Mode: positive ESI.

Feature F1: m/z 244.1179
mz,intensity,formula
86.0963,100,
102.0913,57,
181.0492,36,C9H9O4+ (C2H9NO lost)
199.0598,32,C9H11O5+ (C2H7N lost)
151.0725,20,
123.1167,20,C9H15+
62.0602,10,
181.0830,10,
81.0697,8,C6H9+
132.1017,8,
163.0726,7,
95.0854,6,C7H11+
103.0947,5,
70.0652,5,
165.0891,5,
57.0700,4,
69.0699,3,
139.0732,3,
105.0698,3,
128.1068,3,
Identity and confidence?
Best ion formula, uncertain: C11H18NO5+. Estimated probability 0.81. tR 123 s.

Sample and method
Organism or sample type: Alternaria
Instrument: Q Exactive
Material: fungal culture extract
Time: 3 weeks
Extract: ethyl acetate
Method: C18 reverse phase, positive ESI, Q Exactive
Dataset: Chemical and Genetic Fungal Diversity
